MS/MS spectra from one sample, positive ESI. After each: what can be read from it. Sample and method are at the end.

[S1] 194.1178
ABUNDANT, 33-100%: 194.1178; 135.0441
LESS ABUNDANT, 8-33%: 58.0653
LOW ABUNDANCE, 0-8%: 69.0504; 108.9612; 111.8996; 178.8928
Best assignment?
C11H16NO2+; most likely C11H15NO2 as [M+H]+. No structure assigned. Retention time: 415 s.
Chance of each structure for C11H15NO2 [M+H]+: 19% 1,3-Benzodioxolylbutanamine, CCC(N)Cc1ccc2c(c1)OCO2 | 5% 3-[[ethyl(methyl)amino]methyl]benzoic acid, CCN(C)Cc1cccc(C(=O)O)c1 | 3% CNC(C)Cc1cccc(C(=O)O)c1 (in silico) | 73% not listed
Peak formulas, by exact mass: 58.0653 C3H8N+ | 135.0441 C8H7O2+ (loss of C3H9N) | 194.1178 precursor

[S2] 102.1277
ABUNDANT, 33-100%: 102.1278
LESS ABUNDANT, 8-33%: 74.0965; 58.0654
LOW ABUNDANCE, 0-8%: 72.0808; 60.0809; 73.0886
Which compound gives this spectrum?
C6H16N+; most likely C6H15N as [M+H]+. No structure assigned. Likely class: Organonitrogen compounds. Retention time: 416 s.
Chance of each structure for C6H15N [M+H]+: 45% Triethylamine, CCN(CC)CC | 55% not listed
Peak formulas, by exact mass: 58.0654 C3H8N+ (loss of C3H8) | 72.0808 C4H10N+ (loss of C2H6) | 74.0965 C4H12N+ (loss of C2H4) | 102.1278 precursor

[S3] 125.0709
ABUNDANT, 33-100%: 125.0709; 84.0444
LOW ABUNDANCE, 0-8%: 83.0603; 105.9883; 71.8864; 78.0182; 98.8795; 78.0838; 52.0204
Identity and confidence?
Ion formula C6H9N2O+; adduct and structure open. Retention time: 417 s.
Peak formulas, by exact mass: 83.0603 C4H7N2+ (loss of C2H2O) | 84.0444 C4H6NO+ (loss of C2H3N) | 125.0709 precursor

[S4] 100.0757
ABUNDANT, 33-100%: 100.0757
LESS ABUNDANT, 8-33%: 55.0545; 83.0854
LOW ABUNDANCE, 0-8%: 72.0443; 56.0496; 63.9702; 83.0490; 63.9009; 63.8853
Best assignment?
Ion formula C5H10NO+; adduct and structure open. Retention time: 419 s.
Peak formulas, by exact mass: 55.0545 C4H7+ (loss of CH3NO) | 56.0496 C3H6N+ (loss of C2H4O) | 72.0443 C3H6NO+ (loss of C2H4) | 83.0490 C5H7O+ (loss of NH3) | 100.0757 precursor

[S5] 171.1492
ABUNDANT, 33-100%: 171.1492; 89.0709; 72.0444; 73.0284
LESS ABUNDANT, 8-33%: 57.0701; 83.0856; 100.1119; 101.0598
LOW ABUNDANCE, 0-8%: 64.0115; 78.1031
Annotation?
C9H19N2O+; most likely C9H18N2O as [M+H]+. No structure assigned. Retention time: 421 s.
Chance of each structure for C9H18N2O [M+H]+: 36% 3-Cyclohexyl-1,1-dimethylurea, CN(C)C(=O)NC1CCCCC1 | 64% not listed
Peak formulas, by exact mass: 57.0701 C4H9+ | 72.0444 C3H6NO+ (loss of C6H13N) | 83.0856 C6H11+ (loss of C3H8N2O) | 89.0709 C3H9N2O+ (loss of C6H10) | 100.1119 C6H14N+ (loss of C3H5NO) | 171.1492 precursor

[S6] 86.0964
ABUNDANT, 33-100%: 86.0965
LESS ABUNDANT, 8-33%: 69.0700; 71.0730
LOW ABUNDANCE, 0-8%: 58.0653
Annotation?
Ion formula C5H12N+; adduct and structure open. Retention time: 422 s.
Peak formulas, by exact mass: 58.0653 C3H8N+ (loss of C2H4) | 69.0700 C5H9+ (loss of NH3) | 86.0965 precursor

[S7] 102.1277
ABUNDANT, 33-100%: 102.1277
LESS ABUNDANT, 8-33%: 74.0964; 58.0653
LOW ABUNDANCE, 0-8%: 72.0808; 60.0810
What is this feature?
C6H16N+; most likely C6H15N as [M+H]+. No structure assigned. Likely class: Organonitrogen compounds. Retention time: 426 s.
Chance of each structure for C6H15N [M+H]+: 45% Triethylamine, CCN(CC)CC | 55% not listed
Peak formulas, by exact mass: 58.0653 C3H8N+ (loss of C3H8) | 72.0808 C4H10N+ (loss of C2H6) | 74.0964 C4H12N+ (loss of C2H4) | 102.1277 precursor

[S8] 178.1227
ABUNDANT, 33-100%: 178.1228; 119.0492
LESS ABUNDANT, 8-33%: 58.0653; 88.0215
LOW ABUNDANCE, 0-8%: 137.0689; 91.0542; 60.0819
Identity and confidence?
Ion formula C11H16NO+; adduct and structure open. Retention time: 427 s.
Chance of each structure for C11H16NO [M]+: 17% (3-formylphenyl)methyl-trimethylazanium, C[N+](C)(C)Cc1cccc(C=O)c1 | 17% (2-formylphenyl)methyl-trimethylazanium, C[N+](C)(C)Cc1ccccc1C=O | 16% trimethyl(phenacyl)azanium, C[N+](C)(C)CC(=O)c1ccccc1 | 4% (4-formylphenyl)methyl-trimethylazanium, C[N+](C)(C)Cc1ccc(C=O)cc1 | 46% not listed
Peak formulas, by exact mass: 58.0653 C3H8N+ | 91.0542 C7H7+ (loss of C4H9NO) | 119.0492 C8H7O+ (loss of C3H9N) | 178.1228 precursor

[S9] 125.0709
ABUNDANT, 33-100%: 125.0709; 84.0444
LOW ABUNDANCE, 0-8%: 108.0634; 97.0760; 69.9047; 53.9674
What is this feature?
Ion formula C6H9N2O+; adduct and structure open. Retention time: 427 s.
Peak formulas, by exact mass: 84.0444 C4H6NO+ (loss of C2H3N) | 97.0760 C5H9N2+ (loss of CO) | 125.0709 precursor

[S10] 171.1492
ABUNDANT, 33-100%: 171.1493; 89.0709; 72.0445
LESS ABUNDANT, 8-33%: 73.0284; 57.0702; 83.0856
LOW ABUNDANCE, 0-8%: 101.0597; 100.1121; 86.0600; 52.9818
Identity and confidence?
C9H19N2O+; most likely C9H18N2O as [M+H]+. No structure assigned. Retention time: 431 s.
Chance of each structure for C9H18N2O [M+H]+: 35% 3-Cyclohexyl-1,1-dimethylurea, CN(C)C(=O)NC1CCCCC1 | 65% not listed
Peak formulas, by exact mass: 57.0702 C4H9+ | 72.0445 C3H6NO+ (loss of C6H13N) | 83.0856 C6H11+ (loss of C3H8N2O) | 86.0600 C4H8NO+ (loss of C5H11N) | 89.0709 C3H9N2O+ (loss of C6H10) | 100.1121 C6H14N+ (loss of C3H5NO) | 171.1493 precursor

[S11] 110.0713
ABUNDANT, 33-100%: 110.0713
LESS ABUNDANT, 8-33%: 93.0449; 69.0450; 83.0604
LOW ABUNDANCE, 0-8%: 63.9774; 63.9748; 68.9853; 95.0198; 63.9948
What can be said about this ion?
Ion formula C5H8N3+; adduct and structure open. Retention time: 432 s.
Peak formulas, by exact mass: 69.0450 C3H5N2+ (loss of C2H3N) | 83.0604 C4H7N2+ (loss of HCN) | 93.0449 C5H5N2+ (loss of NH3) | 110.0713 precursor

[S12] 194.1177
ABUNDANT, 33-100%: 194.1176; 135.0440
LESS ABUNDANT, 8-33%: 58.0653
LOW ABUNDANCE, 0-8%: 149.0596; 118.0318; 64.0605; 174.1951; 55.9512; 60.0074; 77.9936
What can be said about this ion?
C11H16NO2+; most likely C11H15NO2 as [M+H]+. No structure assigned. Retention time: 434 s.
Chance of each structure for C11H15NO2 [M+H]+: 14% 1,3-Benzodioxolylbutanamine, CCC(N)Cc1ccc2c(c1)OCO2 | 5% 3-[[ethyl(methyl)amino]methyl]benzoic acid, CCN(C)Cc1cccc(C(=O)O)c1 | 81% not listed
Peak formulas, by exact mass: 58.0653 C3H8N+ | 135.0440 C8H7O2+ (loss of C3H9N) | 194.1176 precursor

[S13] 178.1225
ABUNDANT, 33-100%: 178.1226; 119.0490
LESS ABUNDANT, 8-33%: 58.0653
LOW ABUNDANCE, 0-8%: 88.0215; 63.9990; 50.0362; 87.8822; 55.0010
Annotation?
Ion formula C11H16NO+; adduct and structure open. Retention time: 436 s.
Chance of each structure for C11H16NO [M]+: 25% trimethyl(phenacyl)azanium, C[N+](C)(C)CC(=O)c1ccccc1 | 11% (2-formylphenyl)methyl-trimethylazanium, C[N+](C)(C)Cc1ccccc1C=O | 5% trimethyl-(4-methylbenzoyl)azanium, Cc1ccc(C(=O)[N+](C)(C)C)cc1 | 59% not listed
Peak formulas, by exact mass: 58.0653 C3H8N+ | 119.0490 C8H7O+ (loss of C3H9N) | 178.1226 precursor

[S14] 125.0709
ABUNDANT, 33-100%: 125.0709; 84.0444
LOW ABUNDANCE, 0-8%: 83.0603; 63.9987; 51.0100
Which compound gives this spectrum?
Ion formula C6H9N2O+; adduct and structure open. Retention time: 436 s.
Peak formulas, by exact mass: 83.0603 C4H7N2+ (loss of C2H2O) | 84.0444 C4H6NO+ (loss of C2H3N) | 125.0709 precursor

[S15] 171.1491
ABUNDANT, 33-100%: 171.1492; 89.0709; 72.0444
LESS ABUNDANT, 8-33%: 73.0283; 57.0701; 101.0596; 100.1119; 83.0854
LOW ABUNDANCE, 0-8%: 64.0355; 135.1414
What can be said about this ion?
C9H19N2O+; most likely C9H18N2O as [M+H]+. No structure assigned. Retention time: 440 s.
Chance of each structure for C9H18N2O [M+H]+: 35% 3-Cyclohexyl-1,1-dimethylurea, CN(C)C(=O)NC1CCCCC1 | 65% not listed
Peak formulas, by exact mass: 57.0701 C4H9+ | 72.0444 C3H6NO+ (loss of C6H13N) | 83.0854 C6H11+ (loss of C3H8N2O) | 89.0709 C3H9N2O+ (loss of C6H10) | 100.1119 C6H14N+ (loss of C3H5NO) | 171.1492 precursor

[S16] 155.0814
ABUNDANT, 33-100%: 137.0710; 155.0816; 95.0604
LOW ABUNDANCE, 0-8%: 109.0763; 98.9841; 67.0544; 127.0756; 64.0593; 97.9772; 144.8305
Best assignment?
C7H11N2O2+; most likely C7H10N2O2 as [M+H]+. No structure assigned. Retention time: 441 s.
Peak formulas, by exact mass: 67.0544 C5H7+ (loss of C2H4N2O2) | 95.0604 C5H7N2+ (loss of C2H4O2) | 109.0763 C6H9N2+ (loss of CH2O2) | 137.0710 C7H9N2O+ (loss of H2O) | 155.0816 precursor

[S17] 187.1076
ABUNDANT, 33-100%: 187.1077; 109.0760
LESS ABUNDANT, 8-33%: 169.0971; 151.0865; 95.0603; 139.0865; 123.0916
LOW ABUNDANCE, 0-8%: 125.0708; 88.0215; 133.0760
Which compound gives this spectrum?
C8H15N2O3+; most likely C8H14N2O3 as [M+H]+. No structure assigned. Likely class: Azoles. Retention time: 442 s.
Peak formulas, by exact mass: 95.0603 C5H7N2+ (loss of C3H8O3) | 109.0760 C6H9N2+ (loss of C2H6O3) | 123.0916 C7H11N2+ (loss of CH2O2 + H2O) | 125.0708 C6H9N2O+ (loss of C2H6O2) | 139.0865 C7H11N2O+ (loss of CH4O2) | 151.0865 C8H11N2O+ (loss of 2 H2O) | 169.0971 C8H13N2O2+ (loss of H2O) | 187.1077 precursor

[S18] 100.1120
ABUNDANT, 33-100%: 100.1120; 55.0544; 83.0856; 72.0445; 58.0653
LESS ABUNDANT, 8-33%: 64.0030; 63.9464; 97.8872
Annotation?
C6H14N+; most likely C6H13N as [M+H]+. No structure assigned. Likely class: Organonitrogen compounds. Retention time: 443 s.
Chance of each structure for C6H13N [M+H]+: 16% Cyclohexylamine, NC1CCCCC1 | 84% not listed
Peak formulas, by exact mass: 55.0544 C4H7+ (loss of C2H7N) | 58.0653 C3H8N+ (loss of C3H6) | 83.0856 C6H11+ (loss of NH3) | 100.1120 precursor

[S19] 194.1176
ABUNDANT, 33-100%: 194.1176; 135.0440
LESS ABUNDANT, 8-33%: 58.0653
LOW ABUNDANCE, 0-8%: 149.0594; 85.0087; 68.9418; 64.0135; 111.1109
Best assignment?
Ion formula C11H16NO2+; adduct and structure open. Retention time: 443 s.
Chance of each structure for C11H16NO2 [M]+: 52% (4-carboxyphenyl)methyl-trimethylazanium, C[N+](C)(C)Cc1ccc(C(=O)O)cc1 | 5% (3-carboxyphenyl)methyl-trimethylazanium, C[N+](C)(C)Cc1cccc(C(=O)O)c1 | 43% not listed
Peak formulas, by exact mass: 58.0653 C3H8N+ | 135.0440 C8H7O2+ (loss of C3H9N) | 194.1176 precursor

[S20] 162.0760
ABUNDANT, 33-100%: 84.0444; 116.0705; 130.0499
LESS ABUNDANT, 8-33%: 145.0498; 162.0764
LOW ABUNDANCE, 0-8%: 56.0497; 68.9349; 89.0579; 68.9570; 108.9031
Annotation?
Putatively Glutamic acid gamma methyl ester (C6H11NO4, [M+H]+): COC(=O)CCC(N)C(=O)O. Retention time: 446 s.
Peak formulas, by exact mass: 56.0497 C3H6N+ | 84.0444 C4H6NO+ (loss of C2H6O3) | 116.0705 C5H10NO2+ (loss of CH2O2) | 130.0499 C5H8NO3+ (loss of CH4O) | 145.0498 C6H9O4+ (loss of NH3) | 162.0764 precursor

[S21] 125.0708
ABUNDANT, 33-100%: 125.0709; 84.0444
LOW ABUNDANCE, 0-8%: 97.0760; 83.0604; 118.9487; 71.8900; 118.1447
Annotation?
Ion formula C6H9N2O+; adduct and structure open. Retention time: 446 s.
Peak formulas, by exact mass: 83.0604 C4H7N2+ (loss of C2H2O) | 84.0444 C4H6NO+ (loss of C2H3N) | 97.0760 C5H9N2+ (loss of CO) | 125.0709 precursor

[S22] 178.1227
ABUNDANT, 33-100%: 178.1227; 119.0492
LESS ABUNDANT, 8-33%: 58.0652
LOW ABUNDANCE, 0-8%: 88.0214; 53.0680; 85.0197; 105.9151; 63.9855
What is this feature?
Ion formula C11H16NO+; adduct and structure open. Retention time: 447 s.
Chance of each structure for C11H16NO [M]+: 25% trimethyl(phenacyl)azanium, C[N+](C)(C)CC(=O)c1ccccc1 | 11% (2-formylphenyl)methyl-trimethylazanium, C[N+](C)(C)Cc1ccccc1C=O | 5% trimethyl-(4-methylbenzoyl)azanium, Cc1ccc(C(=O)[N+](C)(C)C)cc1 | 59% not listed
Peak formulas, by exact mass: 58.0652 C3H8N+ | 119.0492 C8H7O+ (loss of C3H9N) | 178.1227 precursor

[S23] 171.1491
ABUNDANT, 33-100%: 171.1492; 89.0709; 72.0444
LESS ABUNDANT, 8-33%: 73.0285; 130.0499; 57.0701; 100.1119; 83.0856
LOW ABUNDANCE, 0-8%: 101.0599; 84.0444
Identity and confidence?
C9H19N2O+; most likely C9H18N2O as [M+H]+. No structure assigned. Retention time: 450 s.
Chance of each structure for C9H18N2O [M+H]+: 15% 3-Cyclohexyl-1,1-dimethylurea, CN(C)C(=O)NC1CCCCC1 | 85% not listed
Peak formulas, by exact mass: 57.0701 C4H9+ | 72.0444 C3H6NO+ (loss of C6H13N) | 83.0856 C6H11+ (loss of C3H8N2O) | 84.0444 C4H6NO+ (loss of C5H13N) | 89.0709 C3H9N2O+ (loss of C6H10) | 100.1119 C6H14N+ (loss of C3H5NO) | 171.1492 precursor

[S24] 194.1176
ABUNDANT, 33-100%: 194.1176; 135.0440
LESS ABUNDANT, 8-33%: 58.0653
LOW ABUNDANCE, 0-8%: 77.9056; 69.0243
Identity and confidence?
C11H16NO2+; most likely C11H15NO2 as [M+H]+. No structure assigned. Retention time: 453 s.
Chance of each structure for C11H15NO2 [M+H]+: 26% 1,3-Benzodioxolylbutanamine, CCC(N)Cc1ccc2c(c1)OCO2 | 5% 3-[[ethyl(methyl)amino]methyl]benzoic acid, CCN(C)Cc1cccc(C(=O)O)c1 | 69% not listed
Peak formulas, by exact mass: 58.0653 C3H8N+ | 135.0440 C8H7O2+ (loss of C3H9N) | 194.1176 precursor

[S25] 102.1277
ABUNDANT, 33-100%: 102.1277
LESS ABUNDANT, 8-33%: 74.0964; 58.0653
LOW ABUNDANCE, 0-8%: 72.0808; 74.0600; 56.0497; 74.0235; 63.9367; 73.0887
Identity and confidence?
C6H16N+; most likely C6H15N as [M+H]+. No structure assigned. Likely class: Organonitrogen compounds. Retention time: 454 s.
Chance of each structure for C6H15N [M+H]+: 45% Triethylamine, CCN(CC)CC | 55% not listed
Peak formulas, by exact mass: 58.0653 C3H8N+ (loss of C3H8) | 72.0808 C4H10N+ (loss of C2H6) | 74.0964 C4H12N+ (loss of C2H4) | 102.1277 precursor

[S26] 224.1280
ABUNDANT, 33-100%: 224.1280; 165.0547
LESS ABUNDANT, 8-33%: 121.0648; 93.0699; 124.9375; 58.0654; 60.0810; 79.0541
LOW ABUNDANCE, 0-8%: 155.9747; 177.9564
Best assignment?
Ion formula C12H18NO3+; adduct and structure open. Retention time: 455 s.
Peak formulas, by exact mass: 58.0654 C3H8N+ | 60.0810 C3H10N+ | 79.0541 C6H7+ | 93.0699 C7H9+ | 121.0648 C8H9O+ | 165.0547 C9H9O3+ (loss of C3H9N) | 224.1280 precursor

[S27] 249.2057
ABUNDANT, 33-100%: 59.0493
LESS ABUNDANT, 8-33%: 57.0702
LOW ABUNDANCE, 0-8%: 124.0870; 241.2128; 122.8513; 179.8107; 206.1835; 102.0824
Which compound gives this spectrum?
C13H29O4+; most likely C13H28O4 as [M+H]+. No structure assigned. Likely class: Organooxygen compounds. Retention time: 457 s.
Chance of each structure for C13H28O4 [M+H]+: 11% Tri(propylene glycol) butyl ether, CCCCOCC(C)OCC(C)OCC(C)O | 4% 2-[2-(2-butoxypropoxy)propoxy]propan-1-ol, CCCCOC(C)COC(C)COC(C)CO | 3% 3-[3-(3-butoxypropoxy)propoxy]propan-1-ol, CCCCOCCCOCCCOCCCO | 82% not listed
Peak formulas, by exact mass: 57.0702 C4H9+ | 59.0493 C3H7O+

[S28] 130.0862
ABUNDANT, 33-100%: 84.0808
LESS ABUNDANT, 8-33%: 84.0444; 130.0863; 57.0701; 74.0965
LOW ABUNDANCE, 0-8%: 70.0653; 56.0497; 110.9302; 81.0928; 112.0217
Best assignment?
C6H12NO2+; most likely C6H11NO2 as [M+H]+. No structure assigned. Likely class: Carboxylic acids and derivatives. Retention time: 458 s.
Chance of each structure for C6H11NO2 [M+H]+: 34% Pipecolic acid, O=C(O)C1CCCCN1 | 66% not listed
Peak formulas, by exact mass: 57.0701 C4H9+ (loss of C2H3NO2) | 70.0653 C4H8N+ (loss of C2H4O2) | 74.0965 C4H12N+ (loss of C2O2) | 84.0444 C4H6NO+ (loss of C2H6O) | 84.0808 C5H10N+ (loss of CH2O2) | 130.0863 precursor

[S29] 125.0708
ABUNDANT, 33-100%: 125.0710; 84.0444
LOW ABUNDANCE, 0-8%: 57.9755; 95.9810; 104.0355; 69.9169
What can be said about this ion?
Ion formula C6H9N2O+; adduct and structure open. Retention time: 459 s.
Peak formulas, by exact mass: 84.0444 C4H6NO+ (loss of C2H3N) | 125.0710 precursor

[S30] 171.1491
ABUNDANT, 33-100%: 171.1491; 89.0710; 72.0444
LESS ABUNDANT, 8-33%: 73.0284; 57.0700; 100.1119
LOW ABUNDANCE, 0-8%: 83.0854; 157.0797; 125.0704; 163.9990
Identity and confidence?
C9H19N2O+; most likely C9H18N2O as [M+H]+. No structure assigned. Retention time: 459 s.
Chance of each structure for C9H18N2O [M+H]+: 36% 3-Cyclohexyl-1,1-dimethylurea, CN(C)C(=O)NC1CCCCC1 | 64% not listed
Peak formulas, by exact mass: 57.0700 C4H9+ | 72.0444 C3H6NO+ (loss of C6H13N) | 83.0854 C6H11+ (loss of C3H8N2O) | 89.0710 C3H9N2O+ (loss of C6H10) | 100.1119 C6H14N+ (loss of C3H5NO) | 171.1491 precursor

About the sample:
Organism: Komagataella phaffii
Instrument: Q Exactive HF
Method: HILIC BEH Amide, positive mode, Q Exactive HF, ddMS2
Dataset: Komagataella phaffii metabolites BEH Amide 10mM HCOONH4 17min
MassIVE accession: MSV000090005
